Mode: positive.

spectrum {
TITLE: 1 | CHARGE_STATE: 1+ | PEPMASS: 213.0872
103.0528/26 = C8H7+
107.0478/100 = C7H7O+
115.0529/9 = C9H7+ (loss of C5H6O2)
121.0274/10 = C7H5O2+ (loss of C7H8)
128.0616/15
135.0434/53 = C8H7O2+ (loss of C6H6)
141.0689/10 = C11H9+ (loss of C3H4O2)
152.0615/62
153.0654/9
165.0698/59 = C13H9+ (loss of CH4O2)
166.0759/24
167.0850/24 = C13H11+ (loss of CH2O2)
176.0619/16
177.0689/14 = C14H9+ (loss of 2 H2O)
}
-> The ion is C14H13O2+. (p = 0.92). It comes off at 530 s.

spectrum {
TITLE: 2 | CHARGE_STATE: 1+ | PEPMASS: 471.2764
98.0594/6 = C5H8NO+
126.0547/6 = C6H8NO2+
129.1015/10 = C6H13N2O+
148.0601/6 = C5H10NO4+
183.1490/100 = C10H19N2O+
184.1520/11
211.1440/76 = C11H19N2O2+
212.1481/10
261.1440/29
324.2275/10 = C17H30N3O3+
358.1967/62
359.1968/9 = C20H27N2O4+
372.2372/6 = C19H34NO6+ (loss of C3H5N3O)
471.2808/48 = C22H39N4O7+ precursor
}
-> Likely formula C22H38N4O7 ([M+H]+, ion C22H39N4O7+). Class: Polypeptides. (p = 0.97). It comes off at 264 s.

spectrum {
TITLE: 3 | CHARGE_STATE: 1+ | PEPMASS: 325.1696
97.9890/15
98.9822/17
102.0532/15 = C4H8NO2+
127.0151/12
152.0697/12 = C8H10NO2+
152.9465/19
155.0425/96
155.0851/29 = C12H11+
183.0776/17
211.1331/15 = C12H19O3+
236.1619/19
308.1481/61 = C14H23NNaO5+ (loss of NH3)
309.1521/11
325.1728/100 = C14H26N2NaO5+ precursor
}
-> Likely formula C14H26N2O5 ([M+Na]+, ion C14H26N2NaO5+). (p = 0.90). It comes off at 392 s.
Candidates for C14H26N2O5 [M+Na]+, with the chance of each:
- 15% 3-hydroxydecanoyl asparagine, CCCCCCCC(O)CC(=O)NC(CC(N)=O)C(=O)O (in silico)
- 85% none of these

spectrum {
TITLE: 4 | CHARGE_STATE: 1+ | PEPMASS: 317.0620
152.0094/2
200.0467/3
216.0420/5
228.0419/2
244.0368/7
259.0237/4 = C13H7O6+ (loss of C3H6O)
272.0316/9
273.0390/7 = C14H9O6+ (loss of C2H4O)
274.0469/9
301.0346/4
302.0424/100
303.0461/16
304.0485/2
317.0660/40 = C16H13O7+ precursor
}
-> The ion is C16H13O7+. (p = 1.00). It comes off at 433 s.

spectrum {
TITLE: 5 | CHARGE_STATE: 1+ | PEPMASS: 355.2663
97.0638/11
107.0843/9 = C8H11+
112.0858/24 = C5H10N3+
114.1014/10 = C5H12N3+
115.0856/18 = C5H11N2O+
116.0696/50 = C5H10NO2+
121.1008/10 = C9H13+
130.0965/15 = C5H12N3O+
158.0925/53 = C6H12N3O2+
163.1478/10 = C12H19+
175.1189/45 = C6H15N4O2+
296.2223/21 = C17H30NO3+ (loss of CH5N3)
338.2447/13 = C18H32N3O3+ (loss of NH3)
355.2703/100 = C18H35N4O3+ precursor
}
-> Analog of FA 14:1 amide of arginine; mass difference -28.0313, -C2H4. Formula C18H34N4O3, [M+H]+. Likely change: C2H4 fewer (chain two carbons shorter). It comes off at 452 s.

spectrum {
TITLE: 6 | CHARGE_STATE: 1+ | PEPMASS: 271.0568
95.0850/8
105.0322/7 = C7H5O+
172.0504/5
186.0311/5
200.0471/27
211.0396/7 = C13H7O3+ (loss of C2H4O2)
228.0418/34
229.0464/6
239.0346/5
241.0513/5
255.0297/8
256.0370/100
257.0406/18
271.0601/88 = C15H11O5+ precursor
}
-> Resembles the [M+H]+ spectrum of 2-Hydroxy-1-methoxy anthraquinone (COc1c(O)ccc2c1C(=O)c1ccccc1C2=O, m/z 255.0652); the precursor differs by +O. Formula C15H10O5, [M+H]+. Suggests an extra oxygen (hydroxylated or oxidized form). The formula is firmer than the structure. It comes off at 434 s.

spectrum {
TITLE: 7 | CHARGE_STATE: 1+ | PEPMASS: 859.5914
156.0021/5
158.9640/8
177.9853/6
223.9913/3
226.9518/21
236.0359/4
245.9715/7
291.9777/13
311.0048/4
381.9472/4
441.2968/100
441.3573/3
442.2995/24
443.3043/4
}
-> The ion is C52H84NaO8+. Class: Benzene and substituted derivatives. (p = 0.96). It comes off at 94 s.
Candidates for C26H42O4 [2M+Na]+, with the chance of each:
- 30% Diisononyl phthalate, CC(C)CCCCCCOC(=O)c1ccccc1C(=O)OCCCCCCC(C)C
- 6% Dinonyl phthalate, CCCCCCCCCOC(=O)c1ccccc1C(=O)OCCCCCCCCC
- 5% bis(2-ethylheptyl) benzene-1,2-dicarboxylate, CCCCCC(CC)COC(=O)c1ccccc1C(=O)OCC(CC)CCCCC
- 5% bis(2,6-dimethylheptyl) benzene-1,2-dicarboxylate, CC(C)CCCC(C)COC(=O)c1ccccc1C(=O)OCC(C)CCCC(C)C
- 3% Di(2,6-dimethyl-4-heptyl) phthalate, CC(C)CC(CC(C)C)OC(=O)c1ccccc1C(=O)OC(CC(C)C)CC(C)C
- 51% none of these

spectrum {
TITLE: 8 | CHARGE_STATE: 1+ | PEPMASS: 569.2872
134.0267/28
183.1500/23 = C10H19N2O+
184.1084/9
211.1448/30
212.1030/36 = C9H14N3O3+
245.1136/100
246.1155/15
325.1026/15 = C14H17N2O7+
325.1872/44
342.1297/8 = C14H20N3O7+
359.1538/13
456.2095/16
552.2648/8 = C25H38N5O9+ (loss of NH3)
569.2937/75 = C25H41N6O9+ precursor
}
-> Likely formula C25H40N6O9 ([M+H]+, ion C25H41N6O9+). Class: Peptidomimetics. (p = 0.94). It comes off at 222 s.

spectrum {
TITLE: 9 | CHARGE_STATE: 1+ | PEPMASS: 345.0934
226.2161/15
254.0573/15
255.0648/32 = C15H11O4+ (loss of C3H6O3)
269.0451/20 = C15H9O5+ (loss of C3H8O2)
283.0607/44 = C16H11O5+ (loss of C2H6O2)
284.0659/15
294.0537/15
297.0400/34 = C16H9O6+ (loss of C2H8O)
311.0558/17 = C17H11O6+ (loss of CH6O)
312.0627/100
313.0676/18
315.0494/13 = C16H11O7+ (loss of C2H6)
330.0744/35
345.0969/47 = C18H17O7+ precursor
}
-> Likely formula C18H16O7 ([M+H]+, ion C18H17O7+). Class: Anthracenes. (p = 0.98). It comes off at 485 s.

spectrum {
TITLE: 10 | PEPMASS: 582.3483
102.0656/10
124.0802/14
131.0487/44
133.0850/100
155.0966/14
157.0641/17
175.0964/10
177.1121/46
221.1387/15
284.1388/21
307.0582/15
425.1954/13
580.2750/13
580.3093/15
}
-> Unassigned. It comes off at 372 s.

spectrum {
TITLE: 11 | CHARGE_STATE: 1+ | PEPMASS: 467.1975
97.0272/8 = C5H5O2+
140.0335/8 = C6H6NO3+
159.0443/24 = C10H7O2+
215.1066/60 = C14H15O2+
216.1100/8
217.0821/11
232.1333/46 = C14H18NO2+
233.1175/20 = C14H17O3+
250.1438/39 = C14H20NO3+
372.1445/12 = C20H22NO6+ (loss of C2H9NO3)
390.1548/19 = C20H24NO7+ (loss of C2H7NO2)
407.1811/13 = C20H27N2O7+ (loss of C2H4O2)
449.1919/100 = C22H29N2O8+ (loss of H2O)
450.1952/23
}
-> Likely formula C22H30N2O9 ([M+H]+, ion C22H31N2O9+). (p = 0.99). It comes off at 396 s.

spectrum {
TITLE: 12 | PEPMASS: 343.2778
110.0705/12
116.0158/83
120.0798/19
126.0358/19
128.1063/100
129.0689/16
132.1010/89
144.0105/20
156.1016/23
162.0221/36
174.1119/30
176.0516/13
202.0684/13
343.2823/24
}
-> Unassigned. It comes off at 252 s.

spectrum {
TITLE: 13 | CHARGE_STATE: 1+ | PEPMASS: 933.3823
215.1068/4
217.0824/2
232.1333/3
233.1179/2
250.1436/6 = C14H20NO3+
372.1453/3
390.1558/4
407.1826/3
431.1819/2
449.1919/100
450.1957/25
451.1975/4
467.2026/31
468.2062/7
}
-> The ion is C44H61N4O18+. (p = 0.92). It comes off at 397 s.
Candidates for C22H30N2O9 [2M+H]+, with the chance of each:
- 15% CC(=O)NC(CC(=O)O)C(O)C(O)C(=O)NC(CC(C)C)C1Cc2cccc(O)c2C(=O)O1 (in silico)
- 85% none of these

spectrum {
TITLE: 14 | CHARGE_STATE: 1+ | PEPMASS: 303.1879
95.0843/10 = C7H11+
97.0636/22 = C6H9O+
98.0225/7 = C4H4NO2+
99.0066/10 = C4H3O3+
107.0843/18 = C8H11+
109.1001/7 = C8H13+
111.0795/6 = C7H11O+
111.1157/8 = C8H15+
116.0333/33 = C4H6NO3+
133.0601/100 = C4H9N2O3+
135.1161/40 = C10H15+
153.1270/26 = C10H17O+
170.1541/8 = C10H20NO+
268.1549/8 = C14H22NO4+ (loss of H2O + NH3)
}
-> Likely formula C14H26N2O5 ([M+H]+, ion C14H27N2O5+). Class: Carboxylic acids and derivatives. (p = 0.99). It comes off at 386 s.

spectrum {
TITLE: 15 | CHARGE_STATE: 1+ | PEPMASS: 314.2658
95.0844/26 = C7H11+
109.1001/14 = C8H13+
113.0946/52 = C7H13O+
121.1004/22 = C9H13+
133.0998/16 = C10H13+
266.2477/48 = C17H32NO+ (loss of CH4O2)
268.2614/36 = C17H34NO+ (loss of CH2O2)
270.1510/14
278.2476/42 = C18H32NO+ (loss of 2 H2O)
284.2585/87 = C17H34NO2+ (loss of CH2O)
285.2612/16
296.2593/100 = C18H34NO2+ (loss of H2O)
297.2617/25
314.2686/61 = C18H36NO3+ precursor
}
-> The ion is C18H36NO3+. (p = 0.93). It comes off at 485 s.

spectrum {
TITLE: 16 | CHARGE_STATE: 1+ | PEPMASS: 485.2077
97.0265/38 = C5H5O2+
136.0617/73
144.0652/21 = C6H10NO3+
157.0664/21
159.0446/37 = C10H7O2+
215.1069/71 = C14H15O2+
217.0821/27
232.1328/70 = C14H18NO2+
233.1201/39
250.1439/60 = C14H20NO3+
361.1729/30 = C19H25N2O5+
390.1523/22 = C20H24NO7+ (loss of C2H9NO3)
401.1696/21 = C21H25N2O6+ (loss of CH8O4)
449.1917/100 = C22H29N2O8+ (loss of 2 H2O)
}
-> Likely formula C22H32N2O10 ([M+H]+, ion C22H33N2O10+). Class: Carboxylic acids and derivatives. (p = 0.92). It comes off at 329 s.
Candidates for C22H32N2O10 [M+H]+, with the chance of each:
- 18% CC(=O)NC(CC(=O)O)C(O)C(O)C(=O)NC(CC(C)C)C(O)Cc1cccc(O)c1C(=O)O (in silico)
- 82% none of these

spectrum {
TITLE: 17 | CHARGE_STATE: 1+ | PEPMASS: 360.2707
95.0843/17 = C7H11+
104.0329/51 = C3H6NO3+
113.0952/42 = C7H13O+
133.1004/20 = C10H13+
266.2481/28 = C17H32NO+ (loss of C2H6O4)
278.2474/78 = C18H32NO+ (loss of CH6O4)
279.2503/13
280.2634/16 = C18H34NO+ (loss of CH4O4)
284.2578/14 = C17H34NO2+ (loss of C2H4O3)
296.2584/100 = C18H34NO2+ (loss of CH2O2 + H2O)
297.2612/17
314.2692/40 = C18H36NO3+ (loss of CH2O2)
342.2645/26 = C19H36NO4+ (loss of H2O)
360.2743/27 = C19H38NO5+ precursor
}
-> Likely formula C19H37NO5 ([M+H]+, ion C19H38NO5+). (p = 0.99). It comes off at 467 s.
Candidates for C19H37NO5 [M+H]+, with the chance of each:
- 43% 2-amino-3-hydroxy-2-(hydroxymethyl)-12-oxooctadecanoic acid, CCCCCCC(=O)CCCCCCCCC(O)C(N)(CO)C(=O)O
- 3% CCCCCCCCCCCC=CCC(O)C(O)C(N)(CO)C(=O)O (in silico)
- 54% none of these

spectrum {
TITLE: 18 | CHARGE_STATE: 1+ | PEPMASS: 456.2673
98.9833/24 = H4O4P+
117.0535/100 = C5H9O3+
155.0097/63 = C3H8O5P+
173.0228/18
197.0210/45
216.0637/6
223.2051/6 = C15H27O+
266.2475/5 = C17H32NO+
284.2592/7 = C17H34NO2+
297.2433/9 = C18H33O3+
315.2534/39 = C18H35O4+
316.2547/11
377.2102/17 = C18H34O6P+ (loss of C2H9NO2)
420.2502/4 = C20H39NO6P+ (loss of 2 H2O)
}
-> The ion is C20H43NO8P+. Class: Glycerophospholipids. (p = 0.98). It comes off at 535 s.

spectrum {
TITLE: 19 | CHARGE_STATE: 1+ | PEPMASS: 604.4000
102.0665/33 = C3H8N3O+
120.0798/88 = C8H10N+
124.0796/31
133.0852/39
146.0933/14
177.1122/16
185.1650/67 = C10H21N2O+
213.1601/100
233.1651/46 = C14H21N2O+
245.1860/30
261.1600/41
360.2284/35 = C20H30N3O3+
392.2537/13 = C21H34N3O4+
604.4072/26 = C32H54N5O6+ precursor
}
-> Likely formula C32H53N5O6 ([M+H]+, ion C32H54N5O6+). (p = 0.98). It comes off at 474 s.

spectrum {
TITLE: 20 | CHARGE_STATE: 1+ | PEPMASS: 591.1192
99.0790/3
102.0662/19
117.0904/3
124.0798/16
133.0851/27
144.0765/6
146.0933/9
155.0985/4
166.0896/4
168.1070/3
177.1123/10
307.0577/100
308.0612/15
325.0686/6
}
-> The ion is C32H24NaO10+. (p = 0.92). It comes off at 512 s.

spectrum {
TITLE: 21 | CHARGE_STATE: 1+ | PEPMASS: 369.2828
95.0847/15 = C7H11+
107.0836/10 = C8H11+
112.0863/18 = C5H10N3+
114.1014/8 = C5H12N3+
115.0857/17 = C5H11N2O+
116.0695/59 = C5H10NO2+
121.1010/14 = C9H13+
130.0970/9 = C5H12N3O+
158.0919/61 = C6H12N3O2+
159.0954/7
175.1195/54
310.2380/22 = C18H32NO3+ (loss of CH5N3)
352.2606/10 = C19H34N3O3+ (loss of NH3)
369.2863/100 = C19H37N4O3+ precursor
}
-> Likely formula C19H36N4O3 ([M+H]+, ion C19H37N4O3+). Class: Carboxylic acids and derivatives. (p = 0.99). It comes off at 475 s.

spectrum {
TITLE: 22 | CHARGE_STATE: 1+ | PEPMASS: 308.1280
102.0539/4 = C4H8NO2+
104.0518/32 = C4H10NS+
115.0534/13 = C9H7+
117.0689/100 = C9H9+
118.0719/9
129.0689/4
130.0762/2
131.0847/6 = C10H11+
133.0311/22 = C5H9O2S+
135.0266/3
150.0579/24 = C5H12NO2S+
214.1232/3
260.1279/7 = C15H18NO3+ (loss of CH4S)
}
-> Likely formula C16H21NO3S ([M+H]+, ion C16H22NO3S+). Class: Carboxylic acids and derivatives. (p = 0.91). It comes off at 451 s.
Candidates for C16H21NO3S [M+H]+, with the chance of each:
- 19% CSCCC(NC(=O)CCC=Cc1ccccc1)C(=O)O (in silico)
- 81% none of these

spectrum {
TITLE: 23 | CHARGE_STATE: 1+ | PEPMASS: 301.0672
128.0612/15
129.0692/11 = C10H9+
157.0644/20 = C11H9O+
184.0522/61
185.0553/7
212.0469/100
213.0503/12
239.1066/11
240.0422/54
241.0461/11
268.0370/20
286.0476/33
287.0514/5
301.0710/65 = C16H13O6+ precursor
}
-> The ion is C16H13O6+. (p = 0.91). It comes off at 460 s.

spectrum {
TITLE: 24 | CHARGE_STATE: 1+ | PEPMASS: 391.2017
98.0950/6 = C6H12N+
116.0692/16 = C5H10NO2+
128.1059/5 = C7H14NO+
164.1070/10 = C10H14NO+
212.1279/14 = C11H18NO3+
229.1543/10 = C11H21N2O3+
230.1387/100 = C11H20NO4+
231.1423/10
248.1490/7 = C11H22NO5+
307.1649/31 = C16H23N2O4+ (loss of CH8O4)
309.1801/6 = C16H25N2O4+ (loss of CH6O4)
355.1864/39 = C17H27N2O6+ (loss of 2 H2O)
356.1897/7
373.1966/10 = C17H29N2O7+ (loss of H2O)
}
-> Likely formula C17H30N2O8 ([M+H]+, ion C17H31N2O8+). Class: Carboxylic acids and derivatives. (p = 0.94). It comes off at 114 s.
Candidates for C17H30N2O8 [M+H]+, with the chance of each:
- 17% CC(C)CC(NCC(=O)C(O)C(O)C(O)CO)C(=O)N1CCCC1C(=O)O (in silico)
- 3% CCC(C)C(NCC(=O)C(O)C(O)C(O)CO)C(=O)N1CCCC1C(=O)O (in silico)
- 80% none of these

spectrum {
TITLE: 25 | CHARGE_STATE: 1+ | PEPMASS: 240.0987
152.0615/11
153.0688/6 = C12H9+ (loss of C3H5NO2)
165.0703/5 = C13H9+ (loss of C2H5NO2)
167.0849/4 = C13H11+ (loss of C2H3NO2)
181.0652/3 = C13H9O+ (loss of C2H5NO)
193.0889/4
194.0963/10 = C14H12N+ (loss of CH2O2)
195.0806/3 = C14H11O+ (loss of CH3NO)
196.0763/3 = C13H10NO+ (loss of C2H4O)
197.0831/3
207.0682/2
222.0916/5 = C15H12NO+ (loss of H2O)
225.0782/14
240.1022/100 = C15H14NO2+ precursor
}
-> Level 3: related to the [M+H-H2O]+ ion of Beijinchrome D, CC(=O)c1c(O)cc2cccc3c2c1CC(C)(O)O3, with +HN -O (-0.9840 Da). That gives C15H14NO2+. The formula is firmer than the structure. It comes off at 470 s.

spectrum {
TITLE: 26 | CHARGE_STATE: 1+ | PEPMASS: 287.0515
142.0409/4
170.0365/11
171.0430/3
188.0470/5
198.0318/5
199.0389/3
216.0420/6
227.0334/4 = C13H7O4+ (loss of C2H4O2)
244.0370/24
245.0402/4
255.0293/4
272.0320/100
273.0351/16
287.0558/29 = C15H11O6+ precursor
}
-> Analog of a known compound (COc1cc(O)c2c(O)c3c(c(O)c2c1)C(=O)C(C)=CC3=O); mass difference -14.0157, -CH2. That gives C15H10O6 ([M+H]+). Reads as one CH2 fewer (demethylated form or lower homolog). The link is tentative. It comes off at 413 s.

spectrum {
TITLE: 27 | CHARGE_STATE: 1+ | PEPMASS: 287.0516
160.0518/9
170.0365/9
171.0439/18 = C11H7O2+
188.0469/36
199.0390/23 = C12H7O3+ (loss of C3H4O3)
216.0418/9
227.0342/23 = C13H7O4+ (loss of C2H4O2)
244.0369/91
245.0402/13
255.0292/29
259.0602/9 = C14H11O5+ (loss of CO)
272.0318/100
273.0356/16
287.0555/80 = C15H11O6+ precursor
}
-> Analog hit: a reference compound | COc1cc(O)cc2oc3cc(O)ccc3c(=O)c12 | [M+H]+ | delta +27.9949 | +CO. Likely C15H10O6, observed as [M+H]+. The formula is firmer than the structure. It comes off at 497 s.

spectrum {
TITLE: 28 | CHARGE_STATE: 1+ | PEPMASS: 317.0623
157.0647/11 = C11H9O+
199.0386/13 = C12H7O3+
200.0470/17
228.0418/33
231.0292/12 = C12H7O5+ (loss of C4H6O2)
244.0364/13
255.0292/71
256.0366/100
257.0405/16
284.0318/97
285.0355/18
302.0424/96
303.0457/19
317.0659/78 = C16H13O7+ precursor
}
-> The ion is C16H13O7+. (p = 1.00). It comes off at 503 s.

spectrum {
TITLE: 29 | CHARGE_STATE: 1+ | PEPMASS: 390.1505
95.0115/14 = C5H3O2+
123.0069/95
140.0335/23 = C6H6NO3+
159.0440/68 = C10H7O2+
173.0598/41 = C11H9O2+
177.0547/9 = C10H9O3+
201.0548/47 = C12H9O3+
208.0968/16 = C11H14NO3+
215.1067/100 = C14H15O2+
216.1102/12
232.1333/52 = C14H18NO2+
233.1174/23 = C14H17O3+
250.1443/43 = C14H20NO3+
372.1440/16 = C20H22NO6+ (loss of H2O)
}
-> Likely formula C20H23NO7 ([M+H]+, ion C20H24NO7+). (p = 0.98). It comes off at 450 s.
Candidates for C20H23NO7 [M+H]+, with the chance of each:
- 24% AI-77-F, CC(C)CC(NC(=O)C(O)C1C=CC(=O)O1)C1Cc2cccc(O)c2C(=O)O1
- 3% CC(C)CC(NC(=O)C=C1C=CC(=O)O1)C(O)Cc1cccc(O)c1C(=O)O (in silico)
- 73% none of these

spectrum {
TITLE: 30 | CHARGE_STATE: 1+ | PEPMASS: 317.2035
95.0844/6 = C7H11+
97.0636/10 = C6H9O+
97.1000/7
99.0062/6 = C4H3O3+
107.0844/13 = C8H11+
109.1001/6
111.0793/8 = C7H11O+
116.0332/24 = C4H6NO3+
121.1003/6 = C9H13+
133.0601/100 = C4H9N2O3+
149.1319/35 = C11H17+
167.1431/13 = C11H19O+
184.1698/7 = C11H22NO+
282.1704/8 = C15H24NO4+ (loss of H2O + NH3)
}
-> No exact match. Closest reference: FA 11:1 amide of asparagine ([M+H]+ 299.1965), shifted by +18.0106 (+H2O). That gives C15H29N2O5+. Treat the relationship as a lead only. It comes off at 423 s.

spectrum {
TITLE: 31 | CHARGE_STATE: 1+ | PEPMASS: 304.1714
95.0846/7 = C7H11+
97.0638/12 = C6H9O+
105.0685/3
107.0845/11 = C8H11+
109.1003/3
111.0793/3
111.1155/5 = C8H15+
116.0333/37 = C4H6NO3+
134.0443/100 = C4H8NO4+
135.0474/5
135.1164/20 = C10H15+
136.1198/3
153.1271/11 = C10H17O+
159.0444/3
}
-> Likely formula C14H25NO6 ([M+H]+, ion C14H26NO6+). Class: Carboxylic acids and derivatives. (p = 0.99). It comes off at 407 s.
Candidates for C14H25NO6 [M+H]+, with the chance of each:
- 15% 3-hydroxydecanoyl aspartic acid, CCCCCCCC(O)CC(=O)NC(CC(=O)O)C(=O)O (in silico)
- 85% none of these

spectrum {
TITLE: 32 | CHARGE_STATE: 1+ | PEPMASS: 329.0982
253.0487/7 = C15H9O4+ (loss of C3H8O2)
256.0369/17
266.0569/7
267.0652/14 = C16H11O4+ (loss of C2H6O2)
270.0518/9
271.0600/11 = C15H11O5+ (loss of C3H6O)
278.0577/9
281.0442/12 = C16H9O5+ (loss of C2H8O)
285.0762/24 = C16H13O5+ (loss of C2H4O)
296.0683/11
297.0387/7
299.0556/100 = C16H11O6+ (loss of C2H6)
300.0587/16
329.1026/77 = C18H17O6+ precursor
}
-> Level 3: related to the [M+H-H2O]+ ion of Kanakugiol, COc1c(O)c(C(=O)C=Cc2ccccc2)c(OC)c(OC)c1OC, with +O -CH2 (+1.9793 Da). That gives C18H17O6+. The link is tentative. It comes off at 462 s.

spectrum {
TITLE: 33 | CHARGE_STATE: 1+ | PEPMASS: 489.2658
98.0588/18 = C5H8NO+
126.0544/18 = C6H8NO2+
183.1490/37 = C10H19N2O+
195.1125/6 = C10H15N2O2+
211.1441/43 = C11H19N2O2+
227.1386/12 = C11H19N2O3+
230.1396/5
245.1135/30
279.1342/76
280.1365/10
298.1760/5
376.1866/100
377.1893/20
489.2708/12 = C25H37N4O6+ precursor
}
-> Likely formula C25H36N4O6 ([M+H]+, ion C25H37N4O6+). Class: Polypeptides. (p = 0.99). It comes off at 248 s.
Candidates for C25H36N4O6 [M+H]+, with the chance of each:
- 7% CCC(C)C(N)C(=O)N1CCCC1C(=O)N1CCCC1C(=O)NC(Cc1ccc(O)cc1)C(=O)O (in silico)
- 5% CC(C)CC(N)C(=O)N1CCCC1C(=O)N1CCCC1C(=O)NC(Cc1ccc(O)cc1)C(=O)O (in silico)
- 88% none of these

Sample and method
Sample origin: Photorhabdus or Xenorhabdus
MS platform: impact
Preparation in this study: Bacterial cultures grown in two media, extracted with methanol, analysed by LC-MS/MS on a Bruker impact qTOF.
Sample: material: bacterial culture extract; extract: methanol; method: Bruker impact qTOF LC-MS/MS
Title: PhotoXeno Thai screen
Keywords: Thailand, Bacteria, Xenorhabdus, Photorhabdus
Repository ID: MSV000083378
